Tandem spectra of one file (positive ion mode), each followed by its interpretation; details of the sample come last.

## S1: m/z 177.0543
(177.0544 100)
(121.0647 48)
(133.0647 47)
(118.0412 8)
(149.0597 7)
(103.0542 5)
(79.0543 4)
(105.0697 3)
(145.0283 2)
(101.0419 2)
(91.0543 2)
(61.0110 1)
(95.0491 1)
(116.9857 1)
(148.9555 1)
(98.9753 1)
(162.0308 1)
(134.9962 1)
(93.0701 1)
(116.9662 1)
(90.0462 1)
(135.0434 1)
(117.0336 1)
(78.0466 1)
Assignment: [M+H]+, C10H8O3, COc1ccc2ccc(=O)oc2c1, herniarin [level 2]. Compound class: Coumarins and derivatives. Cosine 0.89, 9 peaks. Retention time: 1.5 min.
Peak formulas, by exact mass: m/z 79.0543 C6H7+ loss of C4H2O3; m/z 91.0543 C7H7+ loss of C3H2O3; m/z 95.0491 C6H7O+ loss of C4H2O2; m/z 103.0542 C8H7+ loss of C2H2O3; m/z 105.0697 C8H9+ loss of C2O3; m/z 118.0412 C8H6O+•; m/z 121.0647 C8H9O+ loss of C2O2; m/z 133.0647 C9H9O+ loss of CO2; m/z 149.0597 C9H9O2+ loss of CO; m/z 177.0544 C10H9O3+ (precursor)

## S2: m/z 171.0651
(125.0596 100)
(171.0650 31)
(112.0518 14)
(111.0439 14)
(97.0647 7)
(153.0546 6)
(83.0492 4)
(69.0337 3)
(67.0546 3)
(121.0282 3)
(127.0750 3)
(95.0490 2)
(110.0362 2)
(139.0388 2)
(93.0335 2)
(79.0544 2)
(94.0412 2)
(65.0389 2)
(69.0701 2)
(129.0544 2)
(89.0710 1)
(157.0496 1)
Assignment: The ion is C8H11O4+. This ion alone may not settle the call. Estimated probability 0.97. Retention time: 1.6 min.
Peak formulas, by exact mass: m/z 97.0647 C6H9O+ loss of C2H2O3; m/z 111.0439 C6H7O2+ loss of C2H4O2; m/z 125.0596 C7H9O2+ loss of CH2O2; m/z 153.0546 C8H9O3+ loss of H2O; m/z 171.0650 C8H11O4+ (precursor)

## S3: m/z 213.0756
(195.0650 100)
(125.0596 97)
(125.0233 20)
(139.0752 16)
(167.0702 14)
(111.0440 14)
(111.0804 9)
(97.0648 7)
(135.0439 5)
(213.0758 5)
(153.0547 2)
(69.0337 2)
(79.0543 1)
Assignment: Ion C10H13O5+, likely [M+H]+ of C10H12O5; structure open. Class: Pyrans. Estimated probability 0.99. Retention time: 1.6 min.
Chance of each structure for C10H12O5 [M+H]+: 17% 3-(4-methoxy-6-oxopyran-2-yl)butanoic acid, COc1cc(C(C)CC(=O)O)oc(=O)c1; 5% 3-(4-hydroxy-6-oxopyran-2-yl)pentanoic acid, CCC(CC(=O)O)c1cc(O)cc(=O)o1; 5% 3-(5-methoxycarbonylfuran-2-yl)butanoic acid, COC(=O)c1ccc(C(C)CC(=O)O)o1; 73% something else
Peak formulas, by exact mass: m/z 97.0648 C6H9O+; m/z 111.0440 C6H7O2+; m/z 111.0804 C7H11O+; m/z 125.0233 C6H5O3+ loss of C4H8O2; m/z 125.0596 C7H9O2+ loss of C3H4O3; m/z 135.0439 C8H7O2+ loss of C2H6O3; m/z 139.0752 C8H11O2+ loss of C2H2O3; m/z 167.0702 C9H11O3+ loss of CH2O2; m/z 195.0650 C10H11O4+ loss of H2O; m/z 213.0758 C10H13O5+ (precursor)

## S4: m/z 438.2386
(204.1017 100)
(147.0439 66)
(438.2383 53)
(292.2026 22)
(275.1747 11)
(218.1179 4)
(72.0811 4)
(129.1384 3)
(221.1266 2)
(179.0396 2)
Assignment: Tentative: Dicoumaroyl Spermidine (C25H31N3O4, [M+H]+), O=C(C=Cc1ccc(O)cc1)NCCCCNCCCNC(=O)C=Cc1ccc(O)cc1, or a close isomer. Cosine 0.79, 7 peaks. Retention time: 1.6 min.
Peak formulas, by exact mass: m/z 72.0811 C4H10N+; m/z 129.1384 C7H17N2+; m/z 147.0439 C9H7O2+; m/z 204.1017 C12H14NO2+; m/z 275.1747 C16H23N2O2+; m/z 292.2026 C16H26N3O2+; m/z 438.2383 C25H32N3O4+ (precursor)

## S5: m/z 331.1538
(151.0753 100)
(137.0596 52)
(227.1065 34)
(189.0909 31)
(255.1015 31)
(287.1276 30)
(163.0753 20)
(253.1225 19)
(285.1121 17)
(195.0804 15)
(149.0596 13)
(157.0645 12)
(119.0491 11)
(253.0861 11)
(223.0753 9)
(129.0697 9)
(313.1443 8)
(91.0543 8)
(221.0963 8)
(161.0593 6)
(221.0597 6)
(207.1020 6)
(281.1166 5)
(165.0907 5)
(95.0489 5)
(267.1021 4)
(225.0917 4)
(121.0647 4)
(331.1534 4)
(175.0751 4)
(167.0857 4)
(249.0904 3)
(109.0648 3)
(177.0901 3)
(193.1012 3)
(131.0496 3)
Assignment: The ion is C19H23O5+. Estimated probability 1.00. Retention time: 1.7 min.
Peak formulas, by exact mass: m/z 91.0543 C7H7+; m/z 95.0489 C6H7O+; m/z 119.0491 C8H7O+; m/z 121.0647 C8H9O+; m/z 129.0697 C10H9+; m/z 137.0596 C8H9O2+; m/z 149.0596 C9H9O2+; m/z 151.0753 C9H11O2+; m/z 157.0645 C11H9O+; m/z 161.0593 C10H9O2+; m/z 163.0753 C10H11O2+; m/z 165.0907 C10H13O2+; m/z 175.0751 C11H11O2+; m/z 189.0909 C12H13O2+; m/z 195.0804 C14H11O+; m/z 207.1020 C12H15O3+; m/z 221.0963 C16H13O+; m/z 225.0917 C15H13O2+; m/z 227.1065 C15H15O2+; m/z 253.0861 C16H13O3+ loss of C3H10O2; m/z 253.1225 C17H17O2+ loss of C2H6O3; m/z 255.1015 C16H15O3+ loss of C3H8O2; m/z 267.1021 C17H15O3+ loss of C2H8O2; m/z 281.1166 C18H17O3+ loss of CH6O2; m/z 285.1121 C17H17O4+ loss of C2H6O; m/z 287.1276 C17H19O4+ loss of C2H4O; m/z 331.1534 C19H23O5+ (precursor)

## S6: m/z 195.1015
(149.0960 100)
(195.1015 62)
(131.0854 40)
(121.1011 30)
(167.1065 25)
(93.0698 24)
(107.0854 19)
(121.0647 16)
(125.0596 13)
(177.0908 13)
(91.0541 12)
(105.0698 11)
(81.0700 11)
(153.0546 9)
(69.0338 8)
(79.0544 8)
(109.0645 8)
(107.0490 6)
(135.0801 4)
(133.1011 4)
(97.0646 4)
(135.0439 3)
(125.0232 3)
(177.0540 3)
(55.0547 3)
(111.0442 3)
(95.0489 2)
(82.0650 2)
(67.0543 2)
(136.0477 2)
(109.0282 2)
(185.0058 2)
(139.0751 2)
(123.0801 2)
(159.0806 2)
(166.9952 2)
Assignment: The ion is C11H15O3+. Estimated probability 1.00. Retention time: 1.7 min.
Peak formulas, by exact mass: m/z 69.0338 C4H5O+; m/z 79.0544 C6H7+; m/z 81.0700 C6H9+; m/z 91.0541 C7H7+; m/z 93.0698 C7H9+; m/z 105.0698 C8H9+ loss of C3H6O3; m/z 107.0490 C7H7O+ loss of C4H8O2; m/z 107.0854 C8H11+ loss of C3H4O3; m/z 109.0645 C7H9O+ loss of C4H6O2; m/z 121.0647 C8H9O+ loss of C3H6O2; m/z 121.1011 C9H13+ loss of C2H2O3; m/z 125.0596 C7H9O2+ loss of C4H6O; m/z 131.0854 C10H11+ loss of CH2O2 + H2O; m/z 149.0960 C10H13O+ loss of CH2O2; m/z 153.0546 C8H9O3+ loss of C3H6; m/z 167.1065 C10H15O2+ loss of CO; m/z 177.0908 C11H13O2+ loss of H2O; m/z 195.1015 C11H15O3+ (precursor)

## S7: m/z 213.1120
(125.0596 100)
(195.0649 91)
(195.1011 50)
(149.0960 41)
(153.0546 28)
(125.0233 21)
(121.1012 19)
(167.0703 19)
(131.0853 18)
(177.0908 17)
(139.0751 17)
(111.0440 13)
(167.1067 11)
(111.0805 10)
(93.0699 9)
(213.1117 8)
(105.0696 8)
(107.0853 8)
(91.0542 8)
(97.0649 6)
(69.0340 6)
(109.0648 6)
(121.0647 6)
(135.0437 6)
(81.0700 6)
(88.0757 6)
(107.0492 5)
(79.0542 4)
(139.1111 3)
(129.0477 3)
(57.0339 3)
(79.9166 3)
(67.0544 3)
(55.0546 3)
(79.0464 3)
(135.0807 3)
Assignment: Ion C11H17O4+, likely [M+H]+ of C11H16O4; structure open. Estimated probability 0.92. Retention time: 1.7 min.
Peak formulas, by exact mass: m/z 69.0340 C4H5O+; m/z 81.0700 C6H9+; m/z 91.0542 C7H7+; m/z 93.0699 C7H9+; m/z 97.0649 C6H9O+; m/z 105.0696 C8H9+; m/z 107.0492 C7H7O+; m/z 107.0853 C8H11+; m/z 109.0648 C7H9O+; m/z 111.0440 C6H7O2+; m/z 111.0805 C7H11O+; m/z 121.0647 C8H9O+ loss of C3H8O3; m/z 121.1012 C9H13+ loss of C2H4O4; m/z 125.0233 C6H5O3+ loss of C5H12O; m/z 125.0596 C7H9O2+ loss of C4H8O2; m/z 131.0853 C10H11+ loss of CH6O4; m/z 135.0437 C8H7O2+ loss of C3H10O2; m/z 139.0751 C8H11O2+ loss of C3H6O2; m/z 149.0960 C10H13O+ loss of CH2O2 + H2O; m/z 153.0546 C8H9O3+ loss of C3H8O; m/z 167.0703 C9H11O3+ loss of C2H6O; m/z 167.1067 C10H15O2+ loss of CH2O2; m/z 177.0908 C11H13O2+ loss of 2 H2O; m/z 195.1011 C11H15O3+ loss of H2O; m/z 213.1117 C11H17O4+ (precursor)

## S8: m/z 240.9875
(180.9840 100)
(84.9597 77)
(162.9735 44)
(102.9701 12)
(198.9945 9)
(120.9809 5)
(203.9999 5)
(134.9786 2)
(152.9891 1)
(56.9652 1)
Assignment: Unknown. Retention time: 1.8 min.

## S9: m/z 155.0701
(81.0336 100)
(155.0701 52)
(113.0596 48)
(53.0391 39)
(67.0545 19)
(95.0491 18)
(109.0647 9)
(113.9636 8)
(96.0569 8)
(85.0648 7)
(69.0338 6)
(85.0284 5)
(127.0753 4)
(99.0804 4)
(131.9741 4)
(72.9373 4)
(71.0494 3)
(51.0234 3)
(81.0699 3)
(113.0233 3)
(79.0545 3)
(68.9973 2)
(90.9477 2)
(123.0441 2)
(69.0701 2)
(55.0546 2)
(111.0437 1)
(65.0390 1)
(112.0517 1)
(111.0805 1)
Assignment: The ion is C8H11O3+. Estimated probability 0.99. Retention time: 1.8 min.
Peak formulas, by exact mass: m/z 53.0391 C4H5+; m/z 67.0545 C5H7+ loss of C3H4O3; m/z 69.0338 C4H5O+ loss of C4H6O2; m/z 81.0336 C5H5O+ loss of C3H6O2; m/z 85.0284 C4H5O2+ loss of C4H6O; m/z 85.0648 C5H9O+ loss of C3H2O2; m/z 95.0491 C6H7O+ loss of C2H4O2; m/z 99.0804 C6H11O+ loss of C2O2; m/z 109.0647 C7H9O+ loss of CH2O2; m/z 113.0596 C6H9O2+ loss of C2H2O; m/z 127.0753 C7H11O2+ loss of CO; m/z 155.0701 C8H11O3+ (precursor)

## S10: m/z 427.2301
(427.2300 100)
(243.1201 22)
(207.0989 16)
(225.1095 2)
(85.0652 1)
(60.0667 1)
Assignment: The ion is C20H36NaO8+. Estimated probability 0.94. Retention time: 1.8 min.
Peak formulas, by exact mass: m/z 85.0652 C5H9O+; m/z 207.0989 C10H16NaO3+; m/z 225.1095 C10H18NaO4+; m/z 243.1201 C10H20NaO5+; m/z 427.2300 C20H36NaO8+ (precursor)

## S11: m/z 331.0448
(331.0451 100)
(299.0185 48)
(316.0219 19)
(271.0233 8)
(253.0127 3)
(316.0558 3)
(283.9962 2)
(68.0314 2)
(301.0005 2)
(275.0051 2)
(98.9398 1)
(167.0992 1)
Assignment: The ion is C16H11O8+. Estimated probability 0.99. Retention time: 1.8 min.
Peak formulas, by exact mass: m/z 316.0219 C15H8O8+•; m/z 331.0451 C16H11O8+ (precursor)

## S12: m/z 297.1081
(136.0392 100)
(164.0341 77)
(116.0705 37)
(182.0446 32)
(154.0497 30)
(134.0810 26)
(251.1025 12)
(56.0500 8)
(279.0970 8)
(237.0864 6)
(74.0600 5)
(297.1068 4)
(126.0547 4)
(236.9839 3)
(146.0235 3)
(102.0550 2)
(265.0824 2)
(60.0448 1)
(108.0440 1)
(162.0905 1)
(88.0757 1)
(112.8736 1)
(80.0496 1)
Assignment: Tentative: methyl 2-[(3-formamido-2-hydroxybenzoyl)amino]-3-hydroxybutanoate (C13H16N2O6, [M+H]+), COC(=O)C(NC(=O)c1cccc(NC=O)c1O)C(C)O, or a close isomer. (Benzene and substituted derivatives). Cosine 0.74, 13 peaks. Retention time: 1.9 min.
Peak formulas, by exact mass: m/z 74.0600 C3H8NO+; m/z 80.0496 C5H6N+; m/z 102.0550 C4H8NO2+; m/z 108.0440 C6H6NO+; m/z 116.0705 C5H10NO2+; m/z 126.0547 C6H8NO2+; m/z 134.0810 C5H12NO3+; m/z 136.0392 C7H6NO2+; m/z 154.0497 C7H8NO3+; m/z 164.0341 C8H6NO3+; m/z 182.0446 C8H8NO4+; m/z 237.0864 C11H13N2O4+ loss of C2H4O2; m/z 251.1025 C12H15N2O4+ loss of CH2O2; m/z 279.0970 C13H15N2O5+ loss of H2O; m/z 297.1068 C13H17N2O6+ (precursor)

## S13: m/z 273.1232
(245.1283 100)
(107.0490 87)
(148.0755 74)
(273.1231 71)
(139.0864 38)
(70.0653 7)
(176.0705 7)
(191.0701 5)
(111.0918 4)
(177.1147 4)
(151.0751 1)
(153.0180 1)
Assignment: [M+H]+ of 3-[(4-hydroxyphenyl)methylidene]-2-methyl-6,7,8,8a-tetrahydropyrrolo[1,2-a]pyrazine-1,4-dione (C15H16N2O3); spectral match. CN1C(=O)C2CCCN2C(=O)C1=Cc1ccc(O)cc1. (Organic acids and derivatives / Carboxylic acids and derivatives). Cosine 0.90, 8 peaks. Retention time: 2.0 min.
Peak formulas, by exact mass: m/z 70.0653 C4H8N+ pyrrolinium (proline/pyrrolidine immonium); m/z 107.0490 C7H7O+; m/z 111.0918 C6H11N2+; m/z 139.0864 C7H11N2O+; m/z 148.0755 C9H10NO+; m/z 176.0705 C10H10NO2+ loss of C5H7NO; m/z 191.0701 C11H11O3+ loss of C4H6N2; m/z 245.1283 C14H17N2O2+ loss of CO; m/z 273.1231 C15H17N2O3+ (precursor)

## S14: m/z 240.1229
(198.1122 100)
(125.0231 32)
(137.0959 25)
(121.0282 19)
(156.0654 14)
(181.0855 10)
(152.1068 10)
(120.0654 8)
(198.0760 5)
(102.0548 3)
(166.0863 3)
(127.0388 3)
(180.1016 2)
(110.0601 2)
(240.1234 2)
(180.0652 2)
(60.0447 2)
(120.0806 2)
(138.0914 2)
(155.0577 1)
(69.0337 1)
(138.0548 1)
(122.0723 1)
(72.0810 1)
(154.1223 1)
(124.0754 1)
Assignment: C12H17NO4, seen as [M+H]+. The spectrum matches N-[1-(4-methoxy-6-oxopyran-2-yl)-2-methylpropyl]acetamide, COc1cc(C(NC(C)=O)C(C)C)oc(=O)c1 (MSI level 2). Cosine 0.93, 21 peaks. Retention time: 2.0 min.
Peak formulas, by exact mass: m/z 69.0337 C4H5O+; m/z 72.0810 C4H10N+; m/z 110.0601 C6H8NO+; m/z 120.0806 C8H10N+; m/z 124.0754 C7H10NO+; m/z 125.0231 C6H5O3+; m/z 127.0388 C6H7O3+; m/z 137.0959 C9H13O+; m/z 138.0548 C7H8NO2+; m/z 138.0914 C8H12NO+; m/z 152.1068 C9H14NO+ loss of C3H4O3; m/z 154.1223 C9H16NO+ loss of C3H2O3; m/z 156.0654 C7H10NO3+ loss of C5H8O; m/z 166.0863 C9H12NO2+ loss of C3H6O2; m/z 180.0652 C9H10NO3+ loss of C3H8O; m/z 180.1016 C10H14NO2+ loss of C2H4O2; m/z 181.0855 C10H13O3+ loss of C2H5NO; m/z 198.0760 C9H12NO4+ loss of C3H6; m/z 198.1122 C10H16NO3+ loss of C2H2O; m/z 240.1234 C12H18NO4+ (precursor)

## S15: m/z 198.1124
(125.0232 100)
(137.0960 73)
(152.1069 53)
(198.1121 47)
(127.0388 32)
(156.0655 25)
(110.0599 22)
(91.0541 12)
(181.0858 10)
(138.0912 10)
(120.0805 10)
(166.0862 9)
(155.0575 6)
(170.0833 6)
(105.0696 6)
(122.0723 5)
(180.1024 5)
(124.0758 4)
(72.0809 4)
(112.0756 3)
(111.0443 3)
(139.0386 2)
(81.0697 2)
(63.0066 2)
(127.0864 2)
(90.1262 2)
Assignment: The ion is C10H16NO3+. Possibly formed in the source. Estimated probability 1.00. Retention time: 2.0 min.
Peak formulas, by exact mass: m/z 91.0541 C7H7+; m/z 105.0696 C8H9+ loss of C2H7NO3; m/z 110.0599 C6H8NO+ loss of C4H8O2; m/z 120.0805 C8H10N+ loss of C2H6O3; m/z 124.0758 C7H10NO+ loss of C3H6O2; m/z 125.0232 C6H5O3+ loss of C4H11N; m/z 127.0388 C6H7O3+ loss of C4H9N; m/z 137.0960 C9H13O+ loss of CH3NO2; m/z 138.0912 C8H12NO+ loss of C2H4O2; m/z 152.1069 C9H14NO+ loss of CH2O2; m/z 156.0655 C7H10NO3+ loss of C3H6; m/z 166.0862 C9H12NO2+ loss of CH4O; m/z 180.1024 C10H14NO2+ loss of H2O; m/z 181.0858 C10H13O3+ loss of NH3; m/z 198.1121 C10H16NO3+ (precursor)

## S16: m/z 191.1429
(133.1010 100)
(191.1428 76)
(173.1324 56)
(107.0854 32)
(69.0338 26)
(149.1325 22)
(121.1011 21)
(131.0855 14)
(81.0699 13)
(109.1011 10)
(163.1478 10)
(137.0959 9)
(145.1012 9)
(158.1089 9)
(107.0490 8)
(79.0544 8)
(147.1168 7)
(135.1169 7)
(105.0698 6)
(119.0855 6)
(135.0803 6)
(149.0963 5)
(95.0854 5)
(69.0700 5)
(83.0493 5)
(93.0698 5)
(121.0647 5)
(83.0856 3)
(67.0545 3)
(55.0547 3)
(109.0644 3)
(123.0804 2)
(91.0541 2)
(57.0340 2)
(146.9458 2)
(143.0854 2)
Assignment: The ion is C13H19O+. Estimated probability 1.00. Retention time: 2.0 min.
Peak formulas, by exact mass: m/z 69.0338 C4H5O+; m/z 69.0700 C5H9+; m/z 79.0544 C6H7+; m/z 81.0699 C6H9+; m/z 83.0493 C5H7O+; m/z 93.0698 C7H9+ loss of C6H10O; m/z 95.0854 C7H11+ loss of C6H8O; m/z 105.0698 C8H9+ loss of C5H10O; m/z 107.0490 C7H7O+ loss of C6H12; m/z 107.0854 C8H11+ loss of C5H8O; m/z 109.1011 C8H13+ loss of C5H6O; m/z 119.0855 C9H11+ loss of C4H8O; m/z 121.0647 C8H9O+ loss of C5H10; m/z 121.1011 C9H13+ loss of C4H6O; m/z 131.0855 C10H11+ loss of C3H8O; m/z 133.1010 C10H13+ loss of C3H6O; m/z 135.0803 C9H11O+ loss of C4H8; m/z 135.1169 C10H15+ loss of C3H4O; m/z 137.0959 C9H13O+ loss of C4H6; m/z 145.1012 C11H13+ loss of C2H6O; m/z 147.1168 C11H15+ loss of C2H4O; m/z 149.0963 C10H13O+ loss of C3H6; m/z 149.1325 C11H17+ loss of C2H2O; m/z 163.1478 C12H19+ loss of CO; m/z 173.1324 C13H17+ loss of H2O; m/z 191.1428 C13H19O+ (precursor)

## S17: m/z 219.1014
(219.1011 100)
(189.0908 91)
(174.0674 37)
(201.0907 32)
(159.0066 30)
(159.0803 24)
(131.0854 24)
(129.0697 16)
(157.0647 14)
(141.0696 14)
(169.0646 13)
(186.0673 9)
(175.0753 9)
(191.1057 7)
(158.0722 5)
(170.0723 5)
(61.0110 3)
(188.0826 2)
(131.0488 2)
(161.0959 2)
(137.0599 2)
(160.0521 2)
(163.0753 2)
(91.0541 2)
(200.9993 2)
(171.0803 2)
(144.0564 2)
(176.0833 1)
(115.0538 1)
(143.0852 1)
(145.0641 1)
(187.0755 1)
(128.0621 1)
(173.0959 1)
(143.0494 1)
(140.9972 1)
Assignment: The ion is C13H15O3+. Estimated probability 1.00. Retention time: 2.0 min.
Peak formulas, by exact mass: m/z 129.0697 C10H9+ loss of C3H6O3; m/z 131.0854 C10H11+ loss of C3H4O3; m/z 141.0696 C11H9+ loss of C2H6O3; m/z 157.0647 C11H9O+ loss of C2H6O2; m/z 159.0803 C11H11O+ loss of C2H4O2; m/z 169.0646 C12H9O+ loss of CH6O2; m/z 174.0674 C11H10O2+•; m/z 175.0753 C11H11O2+ loss of C2H4O; m/z 186.0673 C12H10O2+•; m/z 189.0908 C12H13O2+ loss of CH2O; m/z 191.1057 C12H15O2+ loss of CO; m/z 201.0907 C13H13O2+ loss of H2O; m/z 219.1011 C13H15O3+ (precursor)

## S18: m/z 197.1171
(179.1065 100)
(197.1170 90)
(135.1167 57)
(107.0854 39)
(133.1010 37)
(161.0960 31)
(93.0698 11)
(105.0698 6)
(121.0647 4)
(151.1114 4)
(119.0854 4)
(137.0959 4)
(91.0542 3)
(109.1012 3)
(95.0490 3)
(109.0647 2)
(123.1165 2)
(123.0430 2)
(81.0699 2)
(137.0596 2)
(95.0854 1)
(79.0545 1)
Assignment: [M+H]+, C11H16O3, CC1(C)CC(O)CC2(C)OC(=O)C=C12, Loliolide [level 2]. Belongs to Organoheterocyclic compounds > Benzofurans. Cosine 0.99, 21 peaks. Retention time: 2.0 min.
Peak formulas, by exact mass: m/z 79.0545 C6H7+; m/z 81.0699 C6H9+; m/z 91.0542 C7H7+; m/z 93.0698 C7H9+; m/z 95.0490 C6H7O+; m/z 95.0854 C7H11+; m/z 105.0698 C8H9+ loss of C3H8O3; m/z 107.0854 C8H11+ loss of C3H6O3; m/z 109.0647 C7H9O+ loss of C4H8O2; m/z 109.1012 C8H13+ loss of C3H4O3; m/z 119.0854 C9H11+ loss of C2H6O3; m/z 121.0647 C8H9O+ loss of C3H8O2; m/z 123.0430 C7H7O2+ loss of C4H10O; m/z 123.1165 C9H15+ loss of C2H2O3; m/z 133.1010 C10H13+ loss of CH2O2 + H2O; m/z 135.1167 C10H15+ loss of CH2O3; m/z 137.0596 C8H9O2+ loss of C3H8O; m/z 137.0959 C9H13O+ loss of C2H4O2; m/z 151.1114 C10H15O+ loss of CH2O2; m/z 161.0960 C11H13O+ loss of 2 H2O; m/z 179.1065 C11H15O2+ loss of H2O; m/z 197.1170 C11H17O3+ (precursor)

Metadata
MS platform: Q Exactive
Material: NIH natural products library pooled plates 8, 10, 18, 20, 28
Run type: standard
Method: ddMS2 without in-source fragmentation
Study: IIN - Benchmarking dataset - NIH Natural Products - Dilutions and in-source fragmentation experiments
Accession: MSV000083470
